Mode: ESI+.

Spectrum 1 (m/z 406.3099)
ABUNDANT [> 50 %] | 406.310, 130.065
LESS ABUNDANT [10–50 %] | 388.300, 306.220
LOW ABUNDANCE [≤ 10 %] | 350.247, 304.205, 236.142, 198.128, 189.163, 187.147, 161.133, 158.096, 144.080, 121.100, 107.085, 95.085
Likely formula C28H39NO ([M+H]+, ion C28H40NO+). Confidence 0.95. Observed at 12.1 min.
Annotated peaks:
  130.065 C9H8N+
  158.096 C11H12N+
  187.147 C14H19+
  236.142 C17H18N+
  304.205 C22H26N+
  306.220 C22H28N+
  350.247 C24H32NO+ (C4H8 lost)
  388.300 C28H38N+ (H2O lost)
  406.310 C28H40NO+ precursor

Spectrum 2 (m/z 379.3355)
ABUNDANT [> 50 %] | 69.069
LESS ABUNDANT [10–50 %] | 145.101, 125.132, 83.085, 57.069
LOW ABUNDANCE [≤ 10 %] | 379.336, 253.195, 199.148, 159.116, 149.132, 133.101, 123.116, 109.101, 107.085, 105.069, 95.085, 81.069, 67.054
Composition C28H43+; not identified further. Confidence 1.00. Observed at 12.0 min.
Annotated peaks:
  57.069 C4H9+
  67.054 C5H7+
  69.069 C5H9+
  81.069 C6H9+
  83.085 C6H11+
  95.085 C7H11+
  105.069 C8H9+
  107.085 C8H11+
  109.101 C8H13+
  123.116 C9H15+
  125.132 C9H17+
  145.101 C11H13+
  149.132 C11H17+
  159.116 C12H15+
  199.148 C15H19+
  253.195 C19H25+
  379.336 C28H43+ precursor
Structure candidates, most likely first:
  Ergosterol, CC(C)C(C)C=CC(C)C1CCC2C3=CC=C4CC(O)CCC4(C)C3CCC21C as [M+H-H2O]+: 26%
  CC(C)C(C)C=CC(C)C1CCC2C3C(O)C=C4CC(O)CCC4(C)C3CCC12C as [M+H-2H2O]+: 8%
  CC1=C(C=CC2=CCCC3(C)C2CCC3C(C)C=CC(C)C(C)C)CC(O)CC1 as [M+H-H2O]+: 4%
  ergosta-7,22-diene-3beta,6beta-diol, CC(C)C(C)C=CC(C)C1CCC2C3=CC(O)C4CC(O)CCC4(C)C3CCC21C as [M+H-2H2O]+: 3%
  none of these: 59%

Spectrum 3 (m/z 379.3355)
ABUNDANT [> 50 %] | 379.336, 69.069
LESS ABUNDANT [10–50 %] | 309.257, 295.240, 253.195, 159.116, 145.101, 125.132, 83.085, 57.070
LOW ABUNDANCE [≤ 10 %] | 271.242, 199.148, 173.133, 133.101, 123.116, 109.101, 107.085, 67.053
Composition C28H43+; not identified further. Confidence 1.00. Observed at 11.9 min.
Annotated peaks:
  57.070 C4H9+
  69.069 C5H9+
  83.085 C6H11+
  107.085 C8H11+
  109.101 C8H13+
  123.116 C9H15+
  125.132 C9H17+
  133.101 C10H13+
  145.101 C11H13+
  159.116 C12H15+
  173.133 C13H17+
  199.148 C15H19+
  253.195 C19H25+
  271.242 C20H31+
  295.240 C22H31+ (C6H12 lost)
  309.257 C23H33+ (C5H10 lost)
  379.336 C28H43+ precursor
Structure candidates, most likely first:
  Ergosterol, CC(C)C(C)C=CC(C)C1CCC2C3=CC=C4CC(O)CCC4(C)C3CCC21C as [M+H-H2O]+: 26%
  CC(C)C(C)C=CC(C)C1CCC2C3C(O)C=C4CC(O)CCC4(C)C3CCC12C as [M+H-2H2O]+: 8%
  CC1=C(C=CC2=CCCC3(C)C2CCC3C(C)C=CC(C)C(C)C)CC(O)CC1 as [M+H-H2O]+: 4%
  ergosta-7,22-diene-3beta,6beta-diol, CC(C)C(C)C=CC(C)C1CCC2C3=CC(O)C4CC(O)CCC4(C)C3CCC21C as [M+H-2H2O]+: 3%
  none of these: 59%

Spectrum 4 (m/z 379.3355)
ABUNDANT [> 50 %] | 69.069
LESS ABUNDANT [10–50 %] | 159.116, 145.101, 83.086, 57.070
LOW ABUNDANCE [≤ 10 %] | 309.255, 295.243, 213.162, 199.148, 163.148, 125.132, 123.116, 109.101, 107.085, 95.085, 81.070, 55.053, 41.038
Composition C28H43+; not identified further. Confidence 1.00. Observed at 12.1 min.
Annotated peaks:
  41.038 C3H5+
  55.053 C4H7+
  57.070 C4H9+
  69.069 C5H9+
  81.070 C6H9+
  83.086 C6H11+
  95.085 C7H11+
  107.085 C8H11+
  109.101 C8H13+
  123.116 C9H15+
  125.132 C9H17+
  145.101 C11H13+
  159.116 C12H15+
  163.148 C12H19+
  199.148 C15H19+
  295.243 C22H31+ (C6H12 lost)
Structure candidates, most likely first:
  Ergosterol, CC(C)C(C)C=CC(C)C1CCC2C3=CC=C4CC(O)CCC4(C)C3CCC21C as [M+H-H2O]+: 26%
  CC(C)C(C)C=CC(C)C1CCC2C3C(O)C=C4CC(O)CCC4(C)C3CCC12C as [M+H-2H2O]+: 8%
  CC1=C(C=CC2=CCCC3(C)C2CCC3C(C)C=CC(C)C(C)C)CC(O)CC1 as [M+H-H2O]+: 4%
  ergosta-7,22-diene-3beta,6beta-diol, CC(C)C(C)C=CC(C)C1CCC2C3=CC(O)C4CC(O)CCC4(C)C3CCC21C as [M+H-2H2O]+: 3%
  none of these: 59%

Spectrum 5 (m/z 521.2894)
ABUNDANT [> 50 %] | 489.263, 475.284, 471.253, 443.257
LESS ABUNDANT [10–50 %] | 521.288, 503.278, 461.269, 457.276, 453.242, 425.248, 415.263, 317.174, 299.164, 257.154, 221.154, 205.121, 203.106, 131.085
Composition C32H41O6+; not identified further. Confidence 0.92. Observed at 11.5 min.
Annotated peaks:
  131.085 C10H11+
  203.106 C13H15O2+
  205.121 C13H17O2+
  257.154 C17H21O2+
  299.164 C19H23O3+
  317.174 C19H25O4+
  415.263 C29H35O2+
  425.248 C30H33O2+ (C2H8O4 lost)
  443.257 C30H35O3+ (C2H6O3 lost)
  453.242 C31H33O3+ (CH8O3 lost)
  461.269 C30H37O4+ (C2H4O2 lost)
  471.253 C31H35O4+ (CH6O2 lost)
  475.284 C31H39O4+ (CH2O2 lost)
  489.263 C31H37O5+ (CH4O lost)
  503.278 C32H39O5+ (H2O lost)
  521.288 C32H41O6+ precursor

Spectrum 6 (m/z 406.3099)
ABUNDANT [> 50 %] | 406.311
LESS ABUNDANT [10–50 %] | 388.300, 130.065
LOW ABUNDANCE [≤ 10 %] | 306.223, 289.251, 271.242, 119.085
Likely formula C28H39NO ([M+H]+, ion C28H40NO+). Confidence 0.92. Observed at 12.0 min.
Annotated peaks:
  130.065 C9H8N+
  271.242 C20H31+
  388.300 C28H38N+ (H2O lost)
Structure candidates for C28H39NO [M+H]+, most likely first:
  Nominine, C=C1CCC2(C)C(C)CCC(O)C2(CCC=C(C)C)C1Cc1c[nH]c2ccccc12: 12%
  CC(C)=CC1CC23C(CCC(C)C2(C)CCC(C)C3Cc2c[nH]c3ccccc23)O1 (in silico): 4%
  CC(C)=CCCC1(C)C2=C(CCC1O)C(C)(Cc1c[nH]c3ccccc13)C(C)CC2: 4%
  none of these: 80%

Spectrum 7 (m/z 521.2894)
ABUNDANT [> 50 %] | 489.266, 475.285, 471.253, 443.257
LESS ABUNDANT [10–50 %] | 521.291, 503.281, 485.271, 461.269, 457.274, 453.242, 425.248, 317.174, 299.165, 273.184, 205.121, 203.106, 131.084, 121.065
Composition C32H41O6+; not identified further. Confidence 0.92. Observed at 11.5 min.
Annotated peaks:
  121.065 C8H9O+
  131.084 C10H11+
  203.106 C13H15O2+
  205.121 C13H17O2+
  273.184 C18H25O2+
  317.174 C19H25O4+
  425.248 C30H33O2+ (C2H8O4 lost)
  443.257 C30H35O3+ (C2H6O3 lost)
  453.242 C31H33O3+ (CH8O3 lost)
  457.274 C31H37O3+ (CH2O2 + H2O lost)
  461.269 C30H37O4+ (C2H4O2 lost)
  471.253 C31H35O4+ (CH6O2 lost)
  475.285 C31H39O4+ (CH2O2 lost)
  521.291 C32H41O6+ precursor

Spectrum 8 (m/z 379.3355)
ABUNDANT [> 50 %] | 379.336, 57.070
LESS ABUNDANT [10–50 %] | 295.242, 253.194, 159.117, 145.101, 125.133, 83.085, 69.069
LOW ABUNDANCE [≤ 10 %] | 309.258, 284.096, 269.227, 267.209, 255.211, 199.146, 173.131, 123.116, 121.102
Composition C28H43+; not identified further. Confidence 1.00. Observed at 12.2 min.
Annotated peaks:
  57.070 C4H9+
  69.069 C5H9+
  83.085 C6H11+
  121.102 C9H13+
  123.116 C9H15+
  125.133 C9H17+
  145.101 C11H13+
  159.117 C12H15+
  173.131 C13H17+
  253.194 C19H25+
  269.227 C20H29+
  295.242 C22H31+ (C6H12 lost)
  309.258 C23H33+ (C5H10 lost)
  379.336 C28H43+ precursor
Structure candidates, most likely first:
  Ergosterol, CC(C)C(C)C=CC(C)C1CCC2C3=CC=C4CC(O)CCC4(C)C3CCC21C as [M+H-H2O]+: 26%
  CC(C)C(C)C=CC(C)C1CCC2C3C(O)C=C4CC(O)CCC4(C)C3CCC12C as [M+H-2H2O]+: 8%
  CC1=C(C=CC2=CCCC3(C)C2CCC3C(C)C=CC(C)C(C)C)CC(O)CC1 as [M+H-H2O]+: 4%
  ergosta-7,22-diene-3beta,6beta-diol, CC(C)C(C)C=CC(C)C1CCC2C3=CC(O)C4CC(O)CCC4(C)C3CCC21C as [M+H-2H2O]+: 3%
  none of these: 59%

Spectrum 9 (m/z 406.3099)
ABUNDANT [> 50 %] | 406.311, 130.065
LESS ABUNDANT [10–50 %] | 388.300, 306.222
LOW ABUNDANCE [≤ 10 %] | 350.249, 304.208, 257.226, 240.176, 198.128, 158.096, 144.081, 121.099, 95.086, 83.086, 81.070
Likely formula C28H39NO ([M+H]+, ion C28H40NO+). Confidence 0.95. Observed at 12.0 min.
Annotated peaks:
  81.070 C6H9+
  130.065 C9H8N+
  144.081 C10H10N+
  158.096 C11H12N+
  198.128 C14H16N+
  257.226 C19H29+
  350.249 C24H32NO+ (C4H8 lost)
  388.300 C28H38N+ (H2O lost)
  406.311 C28H40NO+ precursor

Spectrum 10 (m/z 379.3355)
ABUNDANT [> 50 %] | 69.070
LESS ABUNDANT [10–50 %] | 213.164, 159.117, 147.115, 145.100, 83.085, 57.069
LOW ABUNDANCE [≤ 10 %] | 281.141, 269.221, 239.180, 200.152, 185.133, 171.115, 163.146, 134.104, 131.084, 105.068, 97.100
Composition C28H43+; not identified further. Confidence 0.99. Observed at 12.2 min.
Annotated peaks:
  57.069 C4H9+
  69.070 C5H9+
  83.085 C6H11+
  131.084 C10H11+
  145.100 C11H13+
  159.117 C12H15+
  185.133 C14H17+
  213.164 C16H21+
  239.180 C18H23+
Structure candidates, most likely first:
  Ergosterol, CC(C)C(C)C=CC(C)C1CCC2C3=CC=C4CC(O)CCC4(C)C3CCC21C as [M+H-H2O]+: 30%
  CC1=C(C=CC2=CCCC3(C)C2CCC3C(C)C=CC(C)C(C)C)CC(O)CC1 as [M+H-H2O]+: 4%
  5alpha-ergosta-7,22-diene-3beta,5-diol, CC(C)C(C)C=CC(C)C1CCC2C3=CCC4(O)CC(O)CCC4(C)C3CCC21C as [M+H-2H2O]+: 4%
  CC(C)C(C)C=CC(C)C1CCC2C3C(O)C=C4CC(O)CCC4(C)C3CCC12C as [M+H-2H2O]+: 4%
  none of these: 58%

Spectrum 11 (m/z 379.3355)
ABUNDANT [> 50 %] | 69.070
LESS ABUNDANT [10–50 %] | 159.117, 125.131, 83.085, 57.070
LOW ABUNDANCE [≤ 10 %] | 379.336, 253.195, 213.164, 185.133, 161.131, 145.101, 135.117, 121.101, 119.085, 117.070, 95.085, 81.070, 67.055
Composition C28H43+; not identified further. Likely class: Steroids and steroid derivatives. Confidence 1.00. Observed at 12.1 min.
Annotated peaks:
  57.070 C4H9+
  69.070 C5H9+
  81.070 C6H9+
  83.085 C6H11+
  95.085 C7H11+
  117.070 C9H9+
  145.101 C11H13+
  159.117 C12H15+
  161.131 C12H17+
  185.133 C14H17+
  213.164 C16H21+
  253.195 C19H25+
  379.336 C28H43+ precursor
Structure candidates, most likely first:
  Ergosterol, CC(C)C(C)C=CC(C)C1CCC2C3=CC=C4CC(O)CCC4(C)C3CCC21C as [M+H-H2O]+: 26%
  CC(C)C(C)C=CC(C)C1CCC2C3C(O)C=C4CC(O)CCC4(C)C3CCC12C as [M+H-2H2O]+: 8%
  CC1=C(C=CC2=CCCC3(C)C2CCC3C(C)C=CC(C)C(C)C)CC(O)CC1 as [M+H-H2O]+: 4%
  ergosta-7,22-diene-3beta,6beta-diol, CC(C)C(C)C=CC(C)C1CCC2C3=CC(O)C4CC(O)CCC4(C)C3CCC21C as [M+H-2H2O]+: 3%
  none of these: 59%

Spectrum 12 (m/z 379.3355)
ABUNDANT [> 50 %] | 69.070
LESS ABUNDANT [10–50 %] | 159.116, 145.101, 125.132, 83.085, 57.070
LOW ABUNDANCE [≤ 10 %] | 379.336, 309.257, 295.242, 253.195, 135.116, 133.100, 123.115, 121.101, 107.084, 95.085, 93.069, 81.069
Composition C28H43+; not identified further. Confidence 1.00. Observed at 11.9 min.
Annotated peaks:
  57.070 C4H9+
  69.070 C5H9+
  81.069 C6H9+
  83.085 C6H11+
  93.069 C7H9+
  95.085 C7H11+
  107.084 C8H11+
  121.101 C9H13+
  125.132 C9H17+
  135.116 C10H15+
  145.101 C11H13+
  159.116 C12H15+
  253.195 C19H25+
  295.242 C22H31+ (C6H12 lost)
  309.257 C23H33+ (C5H10 lost)
  379.336 C28H43+ precursor
Structure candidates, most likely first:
  Ergosterol, CC(C)C(C)C=CC(C)C1CCC2C3=CC=C4CC(O)CCC4(C)C3CCC21C as [M+H-H2O]+: 26%
  CC(C)C(C)C=CC(C)C1CCC2C3C(O)C=C4CC(O)CCC4(C)C3CCC12C as [M+H-2H2O]+: 8%
  CC1=C(C=CC2=CCCC3(C)C2CCC3C(C)C=CC(C)C(C)C)CC(O)CC1 as [M+H-H2O]+: 4%
  ergosta-7,22-diene-3beta,6beta-diol, CC(C)C(C)C=CC(C)C1CCC2C3=CC(O)C4CC(O)CCC4(C)C3CCC21C as [M+H-2H2O]+: 3%
  none of these: 59%

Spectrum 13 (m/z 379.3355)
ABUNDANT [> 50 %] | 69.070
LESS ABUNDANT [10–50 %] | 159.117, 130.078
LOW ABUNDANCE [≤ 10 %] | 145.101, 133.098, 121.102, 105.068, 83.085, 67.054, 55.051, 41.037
Composition C28H43+; not identified further. Confidence 0.95. Observed at 12.2 min.
Annotated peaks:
  67.054 C5H7+
  69.070 C5H9+
  83.085 C6H11+
  121.102 C9H13+
  130.078 C10H10+•
  145.101 C11H13+
  159.117 C12H15+

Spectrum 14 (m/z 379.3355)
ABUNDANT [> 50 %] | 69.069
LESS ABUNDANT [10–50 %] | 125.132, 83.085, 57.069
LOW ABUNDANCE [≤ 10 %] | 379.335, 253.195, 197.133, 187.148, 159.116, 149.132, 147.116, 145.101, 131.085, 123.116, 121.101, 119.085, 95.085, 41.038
Composition C28H43+; not identified further. Likely class: Steroids and steroid derivatives. Confidence 1.00. Observed at 12.0 min.
Annotated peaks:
  41.038 C3H5+
  57.069 C4H9+
  69.069 C5H9+
  83.085 C6H11+
  95.085 C7H11+
  119.085 C9H11+
  121.101 C9H13+
  123.116 C9H15+
  125.132 C9H17+
  131.085 C10H11+
  145.101 C11H13+
  147.116 C11H15+
  149.132 C11H17+
  159.116 C12H15+
  187.148 C14H19+
  197.133 C15H17+
  253.195 C19H25+
  379.335 C28H43+ precursor
Structure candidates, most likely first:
  Ergosterol, CC(C)C(C)C=CC(C)C1CCC2C3=CC=C4CC(O)CCC4(C)C3CCC21C as [M+H-H2O]+: 26%
  CC(C)C(C)C=CC(C)C1CCC2C3C(O)C=C4CC(O)CCC4(C)C3CCC12C as [M+H-2H2O]+: 8%
  CC1=C(C=CC2=CCCC3(C)C2CCC3C(C)C=CC(C)C(C)C)CC(O)CC1 as [M+H-H2O]+: 4%
  ergosta-7,22-diene-3beta,6beta-diol, CC(C)C(C)C=CC(C)C1CCC2C3=CC(O)C4CC(O)CCC4(C)C3CCC21C as [M+H-2H2O]+: 3%
  none of these: 59%

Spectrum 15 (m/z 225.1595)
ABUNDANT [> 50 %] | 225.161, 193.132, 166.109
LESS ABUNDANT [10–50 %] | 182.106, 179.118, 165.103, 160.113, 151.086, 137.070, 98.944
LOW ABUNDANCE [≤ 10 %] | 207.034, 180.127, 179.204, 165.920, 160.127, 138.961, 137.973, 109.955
Composition C12H21N2O2+; not identified further. Likely class: Diazines. Confidence 1.00. Observed at 11.9 min.
Annotated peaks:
  137.070 C7H9N2O+ (C5H12O lost)
  151.086 C8H11N2O+ (C4H10O lost)
  160.113 C11H14N+ (CH7NO2 lost)
  165.103 C9H13N2O+ (C3H8O lost)
  166.109 C9H14N2O+•
  179.118 C10H15N2O+ (C2H6O lost)
  193.132 C11H17N2O+ (CH4O lost)
  225.161 C12H21N2O2+ precursor

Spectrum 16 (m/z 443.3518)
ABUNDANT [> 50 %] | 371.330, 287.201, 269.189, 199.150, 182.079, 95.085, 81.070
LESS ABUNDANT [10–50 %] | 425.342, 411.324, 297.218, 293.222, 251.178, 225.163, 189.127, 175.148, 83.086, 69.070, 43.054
Formula only (level 4): ion C29H47O3+; adduct uncertain. Observed at 11.6 min.
Annotated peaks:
  43.054 C3H7+
  69.070 C5H9+
  81.070 C6H9+
  83.086 C6H11+
  95.085 C7H11+
  175.148 C13H19+
  189.127 C13H17O+
  225.163 C17H21+
  269.189 C19H25O+
  287.201 C19H27O2+
  371.330 C26H43O+ (C3H4O2 lost)
  411.324 C28H43O2+ (CH4O lost)
  425.342 C29H45O2+ (H2O lost)

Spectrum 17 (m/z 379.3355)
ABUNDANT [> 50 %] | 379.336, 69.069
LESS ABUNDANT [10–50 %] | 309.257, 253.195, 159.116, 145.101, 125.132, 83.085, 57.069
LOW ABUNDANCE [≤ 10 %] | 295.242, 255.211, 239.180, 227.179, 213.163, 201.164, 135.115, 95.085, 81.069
Composition C28H43+; not identified further. Likely class: Steroids and steroid derivatives. Confidence 1.00. Observed at 12.0 min.
Annotated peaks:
  57.069 C4H9+
  69.069 C5H9+
  81.069 C6H9+
  83.085 C6H11+
  95.085 C7H11+
  125.132 C9H17+
  145.101 C11H13+
  159.116 C12H15+
  201.164 C15H21+
  213.163 C16H21+
  227.179 C17H23+
  253.195 C19H25+
  255.211 C19H27+
  295.242 C22H31+ (C6H12 lost)
  309.257 C23H33+ (C5H10 lost)
  379.336 C28H43+ precursor
Structure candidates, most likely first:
  Ergosterol, CC(C)C(C)C=CC(C)C1CCC2C3=CC=C4CC(O)CCC4(C)C3CCC21C as [M+H-H2O]+: 26%
  CC(C)C(C)C=CC(C)C1CCC2C3C(O)C=C4CC(O)CCC4(C)C3CCC12C as [M+H-2H2O]+: 8%
  CC1=C(C=CC2=CCCC3(C)C2CCC3C(C)C=CC(C)C(C)C)CC(O)CC1 as [M+H-H2O]+: 4%
  ergosta-7,22-diene-3beta,6beta-diol, CC(C)C(C)C=CC(C)C1CCC2C3=CC(O)C4CC(O)CCC4(C)C3CCC21C as [M+H-2H2O]+: 3%
  none of these: 59%

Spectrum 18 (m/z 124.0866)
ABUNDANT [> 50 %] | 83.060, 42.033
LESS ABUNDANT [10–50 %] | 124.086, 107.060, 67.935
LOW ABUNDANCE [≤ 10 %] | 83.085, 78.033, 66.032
Composition C6H10N3+; not identified further. Confidence 1.00. Observed at 12.3 min.
Annotated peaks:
  42.033 C2H4N+ (C4H6N2 lost)
  83.060 C4H7N2+ (C2H3N lost)
  107.060 C6H7N2+ (NH3 lost)
  124.086 C6H10N3+ precursor

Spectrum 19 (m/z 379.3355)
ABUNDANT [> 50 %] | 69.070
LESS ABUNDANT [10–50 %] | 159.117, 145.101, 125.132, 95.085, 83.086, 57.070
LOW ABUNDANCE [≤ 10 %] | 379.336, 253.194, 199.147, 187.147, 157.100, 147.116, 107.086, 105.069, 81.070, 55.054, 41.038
Composition C28H43+; not identified further. Likely class: Steroids and steroid derivatives. Confidence 1.00. Observed at 12.1 min.
Annotated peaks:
  41.038 C3H5+
  55.054 C4H7+
  57.070 C4H9+
  69.070 C5H9+
  81.070 C6H9+
  83.086 C6H11+
  95.085 C7H11+
  105.069 C8H9+
  107.086 C8H11+
  125.132 C9H17+
  145.101 C11H13+
  147.116 C11H15+
  157.100 C12H13+
  159.117 C12H15+
  187.147 C14H19+
  199.147 C15H19+
  253.194 C19H25+
  379.336 C28H43+ precursor
Structure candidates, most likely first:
  Ergosterol, CC(C)C(C)C=CC(C)C1CCC2C3=CC=C4CC(O)CCC4(C)C3CCC21C as [M+H-H2O]+: 26%
  CC(C)C(C)C=CC(C)C1CCC2C3C(O)C=C4CC(O)CCC4(C)C3CCC12C as [M+H-2H2O]+: 8%
  CC1=C(C=CC2=CCCC3(C)C2CCC3C(C)C=CC(C)C(C)C)CC(O)CC1 as [M+H-H2O]+: 4%
  ergosta-7,22-diene-3beta,6beta-diol, CC(C)C(C)C=CC(C)C1CCC2C3=CC(O)C4CC(O)CCC4(C)C3CCC21C as [M+H-2H2O]+: 3%
  none of these: 59%

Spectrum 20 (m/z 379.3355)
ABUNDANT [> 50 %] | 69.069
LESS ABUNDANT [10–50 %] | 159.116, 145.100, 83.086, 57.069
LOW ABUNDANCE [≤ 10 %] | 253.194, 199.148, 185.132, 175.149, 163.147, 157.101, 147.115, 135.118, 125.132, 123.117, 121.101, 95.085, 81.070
Composition C28H43+; not identified further. Confidence 1.00. Observed at 12.0 min.
Annotated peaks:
  57.069 C4H9+
  69.069 C5H9+
  81.070 C6H9+
  83.086 C6H11+
  95.085 C7H11+
  121.101 C9H13+
  123.117 C9H15+
  125.132 C9H17+
  145.100 C11H13+
  159.116 C12H15+
  199.148 C15H19+
  253.194 C19H25+
Structure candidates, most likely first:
  Ergosterol, CC(C)C(C)C=CC(C)C1CCC2C3=CC=C4CC(O)CCC4(C)C3CCC21C as [M+H-H2O]+: 26%
  CC(C)C(C)C=CC(C)C1CCC2C3C(O)C=C4CC(O)CCC4(C)C3CCC12C as [M+H-2H2O]+: 8%
  CC1=C(C=CC2=CCCC3(C)C2CCC3C(C)C=CC(C)C(C)C)CC(O)CC1 as [M+H-H2O]+: 4%
  ergosta-7,22-diene-3beta,6beta-diol, CC(C)C(C)C=CC(C)C1CCC2C3=CC(O)C4CC(O)CCC4(C)C3CCC21C as [M+H-2H2O]+: 3%
  none of these: 59%

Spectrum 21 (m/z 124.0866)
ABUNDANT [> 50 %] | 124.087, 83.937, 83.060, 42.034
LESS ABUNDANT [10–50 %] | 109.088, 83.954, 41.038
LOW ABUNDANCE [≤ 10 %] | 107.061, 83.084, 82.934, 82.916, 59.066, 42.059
Composition C6H10N3+; not identified further. Confidence 0.94. Observed at 11.6 min.
Annotated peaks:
  41.038 C3H5+ (C3H5N3 lost)
  42.034 C2H4N+ (C4H6N2 lost)
  83.060 C4H7N2+ (C2H3N lost)
  124.087 C6H10N3+ precursor

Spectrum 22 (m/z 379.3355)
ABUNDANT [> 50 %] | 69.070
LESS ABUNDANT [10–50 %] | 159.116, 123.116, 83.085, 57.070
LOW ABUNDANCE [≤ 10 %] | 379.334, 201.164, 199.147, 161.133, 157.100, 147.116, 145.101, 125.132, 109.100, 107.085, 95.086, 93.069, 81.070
Composition C28H43+; not identified further. Confidence 1.00. Observed at 11.9 min.
Annotated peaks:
  57.070 C4H9+
  69.070 C5H9+
  81.070 C6H9+
  83.085 C6H11+
  93.069 C7H9+
  95.086 C7H11+
  107.085 C8H11+
  109.100 C8H13+
  123.116 C9H15+
  125.132 C9H17+
  145.101 C11H13+
  147.116 C11H15+
  157.100 C12H13+
  159.116 C12H15+
  161.133 C12H17+
  199.147 C15H19+
  201.164 C15H21+
  379.334 C28H43+ precursor
Structure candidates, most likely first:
  Ergosterol, CC(C)C(C)C=CC(C)C1CCC2C3=CC=C4CC(O)CCC4(C)C3CCC21C as [M+H-H2O]+: 26%
  CC(C)C(C)C=CC(C)C1CCC2C3C(O)C=C4CC(O)CCC4(C)C3CCC12C as [M+H-2H2O]+: 8%
  CC1=C(C=CC2=CCCC3(C)C2CCC3C(C)C=CC(C)C(C)C)CC(O)CC1 as [M+H-H2O]+: 4%
  ergosta-7,22-diene-3beta,6beta-diol, CC(C)C(C)C=CC(C)C1CCC2C3=CC(O)C4CC(O)CCC4(C)C3CCC21C as [M+H-2H2O]+: 3%
  none of these: 59%

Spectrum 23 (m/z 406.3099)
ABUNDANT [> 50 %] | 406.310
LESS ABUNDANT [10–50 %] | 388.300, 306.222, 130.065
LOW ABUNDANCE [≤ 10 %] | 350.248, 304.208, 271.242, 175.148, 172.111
Likely formula C28H39NO ([M+H]+, ion C28H40NO+). Confidence 0.94. Observed at 12.1 min.
Annotated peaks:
  130.065 C9H8N+
  271.242 C20H31+
  306.222 C22H28N+
  388.300 C28H38N+ (H2O lost)
  406.310 C28H40NO+ precursor
Structure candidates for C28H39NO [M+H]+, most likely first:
  Nominine, C=C1CCC2(C)C(C)CCC(O)C2(CCC=C(C)C)C1Cc1c[nH]c2ccccc12: 12%
  CC(C)=CC1CC23C(CCC(C)C2(C)CCC(C)C3Cc2c[nH]c3ccccc23)O1 (in silico): 4%
  CC(C)=CCCC1(C)C2=C(CCC1O)C(C)(Cc1c[nH]c3ccccc13)C(C)CC2: 4%
  none of these: 80%

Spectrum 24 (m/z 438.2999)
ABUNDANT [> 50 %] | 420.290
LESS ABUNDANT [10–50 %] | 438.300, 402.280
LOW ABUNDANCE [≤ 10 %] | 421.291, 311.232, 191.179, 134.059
Likely formula C28H39NO3 ([M+H]+, ion C28H40NO3+). Confidence 0.74. Observed at 12.0 min.
Annotated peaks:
  402.280 C28H36NO+ (2 H2O lost)
  420.290 C28H38NO2+ (H2O lost)
  438.300 C28H40NO3+ precursor

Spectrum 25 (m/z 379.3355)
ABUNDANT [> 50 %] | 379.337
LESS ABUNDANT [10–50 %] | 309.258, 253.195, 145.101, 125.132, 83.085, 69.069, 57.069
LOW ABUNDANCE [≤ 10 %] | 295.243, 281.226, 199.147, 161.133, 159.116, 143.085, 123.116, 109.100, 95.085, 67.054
Composition C28H43+; not identified further. Confidence 1.00. Observed at 12.1 min.
Annotated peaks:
  57.069 C4H9+
  67.054 C5H7+
  69.069 C5H9+
  83.085 C6H11+
  95.085 C7H11+
  109.100 C8H13+
  123.116 C9H15+
  125.132 C9H17+
  143.085 C11H11+
  145.101 C11H13+
  159.116 C12H15+
  161.133 C12H17+
  199.147 C15H19+
  253.195 C19H25+
  281.226 C21H29+ (C7H14 lost)
  309.258 C23H33+ (C5H10 lost)
  379.337 C28H43+ precursor
Structure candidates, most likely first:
  Ergosterol, CC(C)C(C)C=CC(C)C1CCC2C3=CC=C4CC(O)CCC4(C)C3CCC21C as [M+H-H2O]+: 26%
  CC(C)C(C)C=CC(C)C1CCC2C3C(O)C=C4CC(O)CCC4(C)C3CCC12C as [M+H-2H2O]+: 8%
  CC1=C(C=CC2=CCCC3(C)C2CCC3C(C)C=CC(C)C(C)C)CC(O)CC1 as [M+H-H2O]+: 4%
  ergosta-7,22-diene-3beta,6beta-diol, CC(C)C(C)C=CC(C)C1CCC2C3=CC(O)C4CC(O)CCC4(C)C3CCC21C as [M+H-2H2O]+: 3%
  none of these: 59%

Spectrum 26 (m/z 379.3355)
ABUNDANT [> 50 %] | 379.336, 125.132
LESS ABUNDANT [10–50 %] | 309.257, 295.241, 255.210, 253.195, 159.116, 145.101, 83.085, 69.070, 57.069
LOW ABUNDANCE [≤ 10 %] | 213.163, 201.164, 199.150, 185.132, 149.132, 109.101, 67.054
Composition C28H43+; not identified further. Confidence 1.00. Observed at 12.1 min.
Annotated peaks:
  57.069 C4H9+
  67.054 C5H7+
  69.070 C5H9+
  83.085 C6H11+
  109.101 C8H13+
  125.132 C9H17+
  145.101 C11H13+
  149.132 C11H17+
  159.116 C12H15+
  185.132 C14H17+
  201.164 C15H21+
  213.163 C16H21+
  253.195 C19H25+
  255.210 C19H27+
  295.241 C22H31+ (C6H12 lost)
  309.257 C23H33+ (C5H10 lost)
  379.336 C28H43+ precursor
Structure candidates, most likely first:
  Ergosterol, CC(C)C(C)C=CC(C)C1CCC2C3=CC=C4CC(O)CCC4(C)C3CCC21C as [M+H-H2O]+: 26%
  CC(C)C(C)C=CC(C)C1CCC2C3C(O)C=C4CC(O)CCC4(C)C3CCC12C as [M+H-2H2O]+: 8%
  CC1=C(C=CC2=CCCC3(C)C2CCC3C(C)C=CC(C)C(C)C)CC(O)CC1 as [M+H-H2O]+: 4%
  ergosta-7,22-diene-3beta,6beta-diol, CC(C)C(C)C=CC(C)C1CCC2C3=CC(O)C4CC(O)CCC4(C)C3CCC21C as [M+H-2H2O]+: 3%
  none of these: 59%

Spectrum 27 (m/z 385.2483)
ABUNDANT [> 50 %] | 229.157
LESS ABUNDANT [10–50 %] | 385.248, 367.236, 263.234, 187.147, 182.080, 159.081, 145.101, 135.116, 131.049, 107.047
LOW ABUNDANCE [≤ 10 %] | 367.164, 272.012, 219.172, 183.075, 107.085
Likely formula C23H32N2O3 ([M+H]+, ion C23H33N2O3+). Confidence 0.72. Observed at 11.9 min.
Annotated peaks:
  107.085 C8H11+
  131.049 C9H7O+
  135.116 C10H15+
  145.101 C11H13+
  159.081 C11H11O+
  182.080 C9H12NO3+
  187.147 C14H19+
  229.157 C16H21O+
  367.236 C23H31N2O2+ (H2O lost)
  385.248 C23H33N2O3+ precursor

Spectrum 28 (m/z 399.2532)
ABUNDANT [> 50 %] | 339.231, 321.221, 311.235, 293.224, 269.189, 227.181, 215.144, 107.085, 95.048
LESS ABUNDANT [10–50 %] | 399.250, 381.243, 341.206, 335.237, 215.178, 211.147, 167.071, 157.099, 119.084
Composition C25H35O4+; not identified further. Confidence 0.97. Observed at 11.8 min.
Annotated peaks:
  107.085 C8H11+
  211.147 C16H19+
  215.178 C16H23+
  269.189 C19H25O+
  311.235 C22H31O+ (C3H4O3 lost)
  321.221 C23H29O+ (C2H6O3 lost)
  335.237 C24H31O+ (CH2O2 + H2O lost)
  339.231 C23H31O2+ (C2H4O2 lost)
  381.243 C25H33O3+ (H2O lost)
  399.250 C25H35O4+ precursor
Structure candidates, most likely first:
  C=C1CC2C3CCC4=CC(=O)CCC4C3CCC2(C)C1(OC(=O)CCC)C(C)=O as [M+H]+: 4%
  CC(=O)OC1CCC2(C)C(=CCC3C2CCC2(C)C3CC3OC(=O)C=C(C)C32)C1 as [M+H]+: 3%
  Bipolaricin A, CC(=CC1CC(C)C2(CCC3(C)CC4C(C)=CC(=O)C4=C(CO)C(O)CC32)O1)CO as [M+H-H2O]+: 3%
  none of these: 90%

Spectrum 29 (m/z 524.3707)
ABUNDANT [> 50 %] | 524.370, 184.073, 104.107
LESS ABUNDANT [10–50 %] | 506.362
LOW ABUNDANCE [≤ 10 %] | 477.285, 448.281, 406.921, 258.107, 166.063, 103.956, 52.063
Level 3: LPC 18:0 | C26H54NO7P | [M+H]+. Observed at 11.6 min.
Annotated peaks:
  104.107 C5H14NO+
  166.063 C5H13NO3P+
  184.073 C5H15NO4P+
  524.370 C26H55NO7P+ precursor

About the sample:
Species: Aspergillus section Flavi
Acquired on: Agilent Quadrupole Time-of-Flight LC/MS
Preparation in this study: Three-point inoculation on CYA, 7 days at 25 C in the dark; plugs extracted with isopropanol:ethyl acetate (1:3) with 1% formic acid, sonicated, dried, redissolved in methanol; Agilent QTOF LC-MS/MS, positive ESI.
Material: agar culture plugs
Medium: Czapek yeast agar (CYA)
Time: 7 days
Extract: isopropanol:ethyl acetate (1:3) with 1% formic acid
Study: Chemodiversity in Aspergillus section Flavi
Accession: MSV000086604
